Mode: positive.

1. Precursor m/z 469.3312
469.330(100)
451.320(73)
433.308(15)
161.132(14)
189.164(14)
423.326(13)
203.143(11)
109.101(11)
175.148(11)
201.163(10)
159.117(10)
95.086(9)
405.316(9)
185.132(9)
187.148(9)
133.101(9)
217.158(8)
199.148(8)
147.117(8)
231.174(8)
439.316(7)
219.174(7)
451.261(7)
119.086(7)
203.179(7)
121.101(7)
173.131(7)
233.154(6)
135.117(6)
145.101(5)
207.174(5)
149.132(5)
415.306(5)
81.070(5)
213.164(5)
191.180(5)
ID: Ion formula C30H45O4+; adduct and structure open. Confidence 0.99. Retention 306 s.
Peak formulas, by exact mass: m/z 469.330 C30H45O4+ (precursor); m/z 451.320 C30H43O3+ (loss of H2O); m/z 433.308 C30H41O2+ (loss of 2 H2O); m/z 423.326 C29H43O2+ (loss of CH2O2); m/z 405.316 C29H41O+ (loss of CH2O2 + H2O); m/z 233.154 C15H21O2+; m/z 231.174 C16H23O+; m/z 219.174 C15H23O+; m/z 217.158 C15H21O+; m/z 213.164 C16H21+; m/z 207.174 C14H23O+; m/z 203.179 C15H23+; m/z 203.143 C14H19O+; m/z 201.163 C15H21+; m/z 199.148 C15H19+; m/z 191.180 C14H23+; m/z 189.164 C14H21+; m/z 187.148 C14H19+; m/z 185.132 C14H17+; m/z 175.148 C13H19+; m/z 161.132 C12H17+; m/z 159.117 C12H15+; m/z 149.132 C11H17+; m/z 147.117 C11H15+; m/z 145.101 C11H13+; m/z 135.117 C10H15+; m/z 133.101 C10H13+; m/z 119.086 C9H11+; m/z 109.101 C8H13+; m/z 95.086 C7H11+; m/z 81.070 C6H9+

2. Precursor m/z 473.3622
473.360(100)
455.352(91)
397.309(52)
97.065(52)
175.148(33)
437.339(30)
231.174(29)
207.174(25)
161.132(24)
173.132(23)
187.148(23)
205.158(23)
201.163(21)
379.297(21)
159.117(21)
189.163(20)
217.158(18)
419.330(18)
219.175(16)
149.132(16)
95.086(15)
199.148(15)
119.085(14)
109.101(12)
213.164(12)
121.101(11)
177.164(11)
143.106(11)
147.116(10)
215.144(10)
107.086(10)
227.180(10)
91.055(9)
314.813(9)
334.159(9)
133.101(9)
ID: Ion formula C30H49O4+; adduct and structure open. Confidence 1.00. Retention 302 s.
Peak formulas, by exact mass: m/z 473.360 C30H49O4+ (precursor); m/z 455.352 C30H47O3+ (loss of H2O); m/z 437.339 C30H45O2+ (loss of 2 H2O); m/z 419.330 C30H43O+ (loss of 3 H2O); m/z 397.309 C27H41O2+ (loss of C3H8O2); m/z 231.174 C16H23O+; m/z 227.180 C17H23+; m/z 219.175 C15H23O+; m/z 217.158 C15H21O+; m/z 213.164 C16H21+; m/z 207.174 C14H23O+; m/z 205.158 C14H21O+; m/z 201.163 C15H21+; m/z 199.148 C15H19+; m/z 189.163 C14H21+; m/z 187.148 C14H19+; m/z 177.164 C13H21+; m/z 175.148 C13H19+; m/z 173.132 C13H17+; m/z 161.132 C12H17+; m/z 159.117 C12H15+; m/z 149.132 C11H17+; m/z 147.116 C11H15+; m/z 143.106 C8H15O2+; m/z 133.101 C10H13+; m/z 119.085 C9H11+; m/z 109.101 C8H13+; m/z 107.086 C8H11+; m/z 97.065 C6H9O+; m/z 95.086 C7H11+; m/z 91.055 C7H7+

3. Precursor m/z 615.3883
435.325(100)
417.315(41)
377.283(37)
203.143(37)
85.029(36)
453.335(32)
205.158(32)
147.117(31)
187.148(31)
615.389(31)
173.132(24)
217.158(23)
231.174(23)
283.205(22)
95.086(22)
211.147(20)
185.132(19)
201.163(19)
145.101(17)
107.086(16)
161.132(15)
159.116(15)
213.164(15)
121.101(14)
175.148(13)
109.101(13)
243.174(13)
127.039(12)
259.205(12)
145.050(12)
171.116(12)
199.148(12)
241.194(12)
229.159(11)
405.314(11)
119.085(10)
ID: Ion formula C36H55O8+; adduct and structure open. Confidence 1.00. Retention 311 s.
Peak formulas, by exact mass: m/z 615.389 C36H55O8+ (precursor); m/z 453.335 C30H45O3+; m/z 435.325 C30H43O2+; m/z 417.315 C30H41O+; m/z 405.314 C29H41O+; m/z 377.283 C27H37O+; m/z 283.205 C20H27O+; m/z 259.205 C18H27O+; m/z 243.174 C17H23O+; m/z 241.194 C18H25+; m/z 231.174 C16H23O+; m/z 229.159 C16H21O+; m/z 217.158 C15H21O+; m/z 213.164 C16H21+; m/z 211.147 C16H19+; m/z 205.158 C14H21O+; m/z 203.143 C14H19O+; m/z 201.163 C15H21+; m/z 199.148 C15H19+; m/z 187.148 C14H19+; m/z 185.132 C14H17+; m/z 175.148 C13H19+; m/z 173.132 C13H17+; m/z 171.116 C13H15+; m/z 161.132 C12H17+; m/z 159.116 C12H15+; m/z 147.117 C11H15+; m/z 145.101 C11H13+; m/z 145.050 C6H9O4+; m/z 127.039 C6H7O3+; m/z 119.085 C9H11+; m/z 109.101 C8H13+; m/z 107.086 C8H11+; m/z 95.086 C7H11+; m/z 85.029 C4H5O2+

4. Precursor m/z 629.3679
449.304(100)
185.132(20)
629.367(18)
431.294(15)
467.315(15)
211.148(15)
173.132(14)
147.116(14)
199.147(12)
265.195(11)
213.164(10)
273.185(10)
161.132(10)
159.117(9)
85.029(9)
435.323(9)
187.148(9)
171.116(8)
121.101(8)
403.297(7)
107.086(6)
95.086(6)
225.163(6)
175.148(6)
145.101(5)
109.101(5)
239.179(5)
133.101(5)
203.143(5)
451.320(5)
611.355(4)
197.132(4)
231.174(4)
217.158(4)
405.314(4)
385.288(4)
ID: Ion formula C36H53O9+; adduct and structure open. Confidence 0.96. Retention 307 s.
Peak formulas, by exact mass: m/z 629.367 C36H53O9+ (precursor); m/z 611.355 C36H51O8+ (loss of H2O); m/z 467.315 C30H43O4+; m/z 451.320 C30H43O3+; m/z 449.304 C30H41O3+; m/z 431.294 C30H39O2+; m/z 273.185 C18H25O2+; m/z 265.195 C20H25+; m/z 239.179 C18H23+; m/z 231.174 C16H23O+; m/z 225.163 C17H21+; m/z 217.158 C15H21O+; m/z 213.164 C16H21+; m/z 211.148 C16H19+; m/z 203.143 C14H19O+; m/z 199.147 C15H19+; m/z 197.132 C15H17+; m/z 187.148 C14H19+; m/z 185.132 C14H17+; m/z 175.148 C13H19+; m/z 173.132 C13H17+; m/z 171.116 C13H15+; m/z 161.132 C12H17+; m/z 159.117 C12H15+; m/z 147.116 C11H15+; m/z 145.101 C11H13+; m/z 133.101 C10H13+; m/z 109.101 C8H13+; m/z 107.086 C8H11+; m/z 95.086 C7H11+; m/z 85.029 C4H5O2+

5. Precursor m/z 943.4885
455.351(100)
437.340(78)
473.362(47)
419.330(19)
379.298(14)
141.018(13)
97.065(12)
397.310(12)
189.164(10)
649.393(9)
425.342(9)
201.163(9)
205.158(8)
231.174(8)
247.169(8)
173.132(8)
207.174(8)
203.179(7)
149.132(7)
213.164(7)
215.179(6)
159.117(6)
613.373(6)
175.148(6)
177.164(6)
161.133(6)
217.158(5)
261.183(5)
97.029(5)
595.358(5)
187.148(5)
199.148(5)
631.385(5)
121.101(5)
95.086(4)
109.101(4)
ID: Ion C47H75O19+, likely [M+H]+ of C47H74O19; structure open. Likely class: Prenol lipids. Confidence 0.94. Retention 302 s.
Peak formulas, by exact mass: m/z 649.393 C36H57O10+; m/z 631.385 C36H55O9+; m/z 613.373 C36H53O8+; m/z 473.362 C30H49O4+; m/z 455.351 C30H47O3+; m/z 437.340 C30H45O2+; m/z 425.342 C29H45O2+; m/z 419.330 C30H43O+; m/z 397.310 C27H41O2+; m/z 379.298 C27H39O+; m/z 247.169 C16H23O2+; m/z 231.174 C16H23O+; m/z 217.158 C15H21O+; m/z 215.179 C16H23+; m/z 213.164 C16H21+; m/z 207.174 C14H23O+; m/z 205.158 C14H21O+; m/z 203.179 C15H23+; m/z 201.163 C15H21+; m/z 199.148 C15H19+; m/z 189.164 C14H21+; m/z 187.148 C14H19+; m/z 177.164 C13H21+; m/z 175.148 C13H19+; m/z 173.132 C13H17+; m/z 161.133 C12H17+; m/z 159.117 C12H15+; m/z 149.132 C11H17+; m/z 141.018 C6H5O4+; m/z 109.101 C8H13+; m/z 97.065 C6H9O+; m/z 97.029 C5H5O2+; m/z 95.086 C7H11+

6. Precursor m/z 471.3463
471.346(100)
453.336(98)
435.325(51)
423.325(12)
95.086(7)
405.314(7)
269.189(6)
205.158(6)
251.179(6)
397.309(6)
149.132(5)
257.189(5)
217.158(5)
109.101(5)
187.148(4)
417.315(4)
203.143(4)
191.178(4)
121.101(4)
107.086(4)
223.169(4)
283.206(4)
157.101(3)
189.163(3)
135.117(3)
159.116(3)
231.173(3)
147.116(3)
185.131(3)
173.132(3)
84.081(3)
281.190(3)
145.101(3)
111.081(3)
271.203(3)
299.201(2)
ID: Ion formula C30H47O4+; adduct and structure open. Likely class: Prenol lipids. Confidence 1.00. Retention 310 s.
Peak formulas, by exact mass: m/z 471.346 C30H47O4+ (precursor); m/z 453.336 C30H45O3+ (loss of H2O); m/z 435.325 C30H43O2+ (loss of 2 H2O); m/z 423.325 C29H43O2+ (loss of CH4O2); m/z 417.315 C30H41O+ (loss of 3 H2O); m/z 405.314 C29H41O+ (loss of CH6O3); m/z 397.309 C27H41O2+ (loss of C3H6O2); m/z 269.189 C19H25O+; m/z 257.189 C18H25O+; m/z 251.179 C19H23+; m/z 217.158 C15H21O+; m/z 205.158 C14H21O+; m/z 203.143 C14H19O+; m/z 191.178 C14H23+; m/z 187.148 C14H19+; m/z 149.132 C11H17+; m/z 109.101 C8H13+; m/z 95.086 C7H11+

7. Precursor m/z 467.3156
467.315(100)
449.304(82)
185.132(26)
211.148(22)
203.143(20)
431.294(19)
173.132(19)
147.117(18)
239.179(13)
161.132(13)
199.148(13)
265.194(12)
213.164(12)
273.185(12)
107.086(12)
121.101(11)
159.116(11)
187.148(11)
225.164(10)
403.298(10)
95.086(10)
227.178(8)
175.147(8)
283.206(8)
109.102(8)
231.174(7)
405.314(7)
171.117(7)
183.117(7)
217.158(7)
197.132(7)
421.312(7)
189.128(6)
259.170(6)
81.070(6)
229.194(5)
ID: Ion formula C30H43O4+; adduct and structure open. Confidence 1.00. Retention 308 s.
Peak formulas, by exact mass: m/z 467.315 C30H43O4+ (precursor); m/z 449.304 C30H41O3+ (loss of H2O); m/z 431.294 C30H39O2+ (loss of 2 H2O); m/z 405.314 C29H41O+ (loss of CH2O3); m/z 403.298 C29H39O+ (loss of CH2O2 + H2O); m/z 283.206 C20H27O+; m/z 273.185 C18H25O2+; m/z 265.194 C20H25+; m/z 259.170 C17H23O2+; m/z 239.179 C18H23+; m/z 231.174 C16H23O+; m/z 229.194 C17H25+; m/z 225.164 C17H21+; m/z 217.158 C15H21O+; m/z 213.164 C16H21+; m/z 211.148 C16H19+; m/z 203.143 C14H19O+; m/z 199.148 C15H19+; m/z 197.132 C15H17+; m/z 189.128 C13H17O+; m/z 187.148 C14H19+; m/z 185.132 C14H17+; m/z 183.117 C14H15+; m/z 175.147 C13H19+; m/z 173.132 C13H17+; m/z 171.117 C13H15+; m/z 161.132 C12H17+; m/z 159.116 C12H15+; m/z 147.117 C11H15+; m/z 109.102 C8H13+; m/z 107.086 C8H11+; m/z 95.086 C7H11+; m/z 81.070 C6H9+

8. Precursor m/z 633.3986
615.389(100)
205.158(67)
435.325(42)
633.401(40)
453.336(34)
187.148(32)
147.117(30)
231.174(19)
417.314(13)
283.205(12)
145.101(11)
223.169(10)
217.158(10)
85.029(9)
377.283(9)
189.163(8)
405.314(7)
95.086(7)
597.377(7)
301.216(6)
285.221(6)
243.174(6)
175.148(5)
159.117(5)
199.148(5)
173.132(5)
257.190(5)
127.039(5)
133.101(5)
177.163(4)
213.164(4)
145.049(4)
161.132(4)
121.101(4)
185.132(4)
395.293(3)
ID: Ion formula C36H57O9+; adduct and structure open. Confidence 1.00. Retention 310 s.
Peak formulas, by exact mass: m/z 633.401 C36H57O9+ (precursor); m/z 615.389 C36H55O8+ (loss of H2O); m/z 597.377 C36H53O7+ (loss of 2 H2O); m/z 453.336 C30H45O3+; m/z 435.325 C30H43O2+; m/z 405.314 C29H41O+; m/z 377.283 C27H37O+; m/z 301.216 C20H29O2+; m/z 285.221 C20H29O+; m/z 283.205 C20H27O+; m/z 257.190 C18H25O+; m/z 243.174 C17H23O+; m/z 231.174 C16H23O+; m/z 223.169 C14H23O2+; m/z 217.158 C15H21O+; m/z 213.164 C16H21+; m/z 205.158 C14H21O+; m/z 199.148 C15H19+; m/z 189.163 C14H21+; m/z 187.148 C14H19+; m/z 177.163 C13H21+; m/z 175.148 C13H19+; m/z 173.132 C13H17+; m/z 159.117 C12H15+; m/z 147.117 C11H15+; m/z 145.101 C11H13+; m/z 145.049 C6H9O4+; m/z 133.101 C10H13+; m/z 127.039 C6H7O3+; m/z 95.086 C7H11+; m/z 85.029 C4H5O2+

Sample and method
Sample origin: Cladrastis kentukea
Acquired on: Orbitrap Fusion
Sample: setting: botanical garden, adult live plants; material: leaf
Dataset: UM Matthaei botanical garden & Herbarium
Tags: Plant peptides
